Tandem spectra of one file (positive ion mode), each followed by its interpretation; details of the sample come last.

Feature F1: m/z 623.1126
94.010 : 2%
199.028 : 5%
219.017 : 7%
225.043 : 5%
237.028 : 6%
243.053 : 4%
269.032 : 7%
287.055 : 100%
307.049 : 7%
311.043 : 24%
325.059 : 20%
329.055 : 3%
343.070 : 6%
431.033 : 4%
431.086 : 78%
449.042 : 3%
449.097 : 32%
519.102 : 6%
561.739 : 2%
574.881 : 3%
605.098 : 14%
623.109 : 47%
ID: Unknown. tR 1.9 min.

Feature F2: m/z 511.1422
125.833 : 1%
185.042 : 33% [C6H10NaO5+]
317.084 : 2%
335.234 : 3%
335.278 : 5%
347.094 : 11%
349.089 : 57% [C15H18NaO8+]
486.180 : 1%
511.142 : 100% [C21H28NaO13+ (precursor)]
ID: Ion C21H28NaO13+, likely [M+Na]+ of C21H28O13; structure open. Estimated probability 0.96. tR 2.4 min.

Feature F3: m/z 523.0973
82.933 : 8%
113.060 : 4% [C6H9O2+]
131.071 : 13% [C6H11O3+]
143.002 : 6%
211.028 : 52% [C4H5F2N4O4+]
229.038 : 77%
263.044 : 7%
271.048 : 34%
290.034 : 10%
331.070 : 79%
335.263 : 6%
335.299 : 14%
335.348 : 6%
349.080 : 100%
377.040 : 14% [C9H7F2N8O7+]
419.087 : 10%
487.074 : 6%
505.086 : 25% [C15H15F2N8O10+]
523.100 : 18% [C15H17F2N8O11+ (precursor)]
ID: Level 4: C15H17F2N8O11+. tR 2.3 min.

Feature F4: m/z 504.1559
69.034 : 5% [C4H5O+]
73.029 : 11% [C3H5O2+]
85.029 : 20% [C4H5O2+]
97.029 : 23% [C5H5O2+]
115.039 : 22% [C5H7O3+]
127.039 : 12% [C6H7O3+]
129.018 : 40% [C5H5O4+]
133.050 : 26% [C5H9O4+]
139.003 : 5%
144.066 : 4%
145.050 : 23% [C6H9O4+]
147.029 : 86% [C5H7O5+]
150.076 : 5% [C5H12NO4+]
157.013 : 22% [C6H5O5+]
162.076 : 4% [C6H12NO4+]
163.060 : 7% [C6H11O5+]
175.024 : 100% [C6H7O6+]
180.086 : 4% [C6H14NO5+]
193.034 : 78% [C6H9O7+]
193.071 : 4% [C7H13O6+]
210.061 : 5% [C6H12NO7+]
241.071 : 4% [C11H13O6+]
ID: Ion C17H30NO16+, likely [M+NH4]+ of C17H26O16; structure open. Estimated probability 0.99. tR 1.9 min.

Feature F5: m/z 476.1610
69.034 : 12% [C4H5O+]
85.029 : 77% [C4H5O2+]
89.024 : 31% [C3H5O3+]
97.029 : 73% [C5H5O2+]
99.045 : 12% [C5H7O2+]
109.029 : 46% [C6H5O2+]
127.039 : 100% [C6H7O3+]
135.028 : 46% [C4H7O5+]
145.049 : 91% [C6H9O4+]
163.060 : 11% [C6H11O5+]
212.026 : 7%
233.066 : 9% [C9H13O7+]
261.060 : 57% [C10H13O8+]
276.032 : 8%
279.071 : 100% [C10H15O9+]
284.044 : 8%
290.027 : 8%
299.033 : 34%
308.040 : 22%
371.055 : 9%
380.075 : 12%
423.047 : 11%
ID: Ion C16H30NO15+, likely [M+NH4]+ of C16H26O15; structure open. Class: Saccharolipids. Estimated probability 0.95. tR 1.9 min.
Possible structures for C16H26O15 [M+NH4]+ (probability): O=C(O)CC(O)C(=O)OCC1OC(O)C(O)C(O)C1OC1OC(CO)C(O)C(O)C1O (11%) | O=C(O)CC(O)C(=O)OCC1(OC2OC(CO)C(O)C(O)C2O)OC(CO)C(O)C1O (5%) | O=C(O)CC(O)C(=O)OCC1OC(OC2(CO)OC(CO)C(O)C2O)C(O)C(O)C1O (in silico) (4%) | none of these (80%)

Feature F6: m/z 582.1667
119.049 : 3%
123.044 : 3%
129.018 : 3%
147.029 : 6% [C5H7O5+]
147.044 : 17% [C9H7O2+]
149.060 : 5% [C9H9O2+]
165.055 : 5% [C9H9O3+]
175.024 : 7% [C6H7O6+]
175.039 : 42% [C10H7O3+]
193.049 : 100% [C10H9O4+]
211.060 : 49% [C10H11O5+]
ID: Level 4: C22H32NO17+. tR 2.3 min.

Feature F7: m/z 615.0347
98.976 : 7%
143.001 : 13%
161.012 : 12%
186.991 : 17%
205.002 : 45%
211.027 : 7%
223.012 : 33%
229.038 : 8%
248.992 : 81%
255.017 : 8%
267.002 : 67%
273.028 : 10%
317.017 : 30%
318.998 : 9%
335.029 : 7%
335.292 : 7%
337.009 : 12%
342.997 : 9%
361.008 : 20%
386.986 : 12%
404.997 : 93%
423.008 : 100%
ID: Unknown. tR 2.3 min.

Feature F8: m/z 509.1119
195.065 : 12% [C10H11O4+]
213.075 : 8%
215.016 : 64% [C6H8NaO7+]
301.075 : 4%
317.084 : 100% [C11H18NaO9+]
335.029 : 6%
377.069 : 10% [C12H18NaO12+]
ID: Ion C17H26NaO16+, likely [M+Na]+ of C17H26O16; structure open. Another ion of the same compound would help confirm this. Estimated probability 0.92. tR 1.9 min.

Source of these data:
Sample origin: Vaccinium macrocarpon
MS platform: Orbitrap Fusion
Study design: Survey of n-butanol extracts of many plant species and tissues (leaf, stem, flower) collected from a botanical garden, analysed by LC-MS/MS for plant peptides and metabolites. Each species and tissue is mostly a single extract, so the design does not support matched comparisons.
Setting: botanical garden, adult live plants
Material: flower
Title: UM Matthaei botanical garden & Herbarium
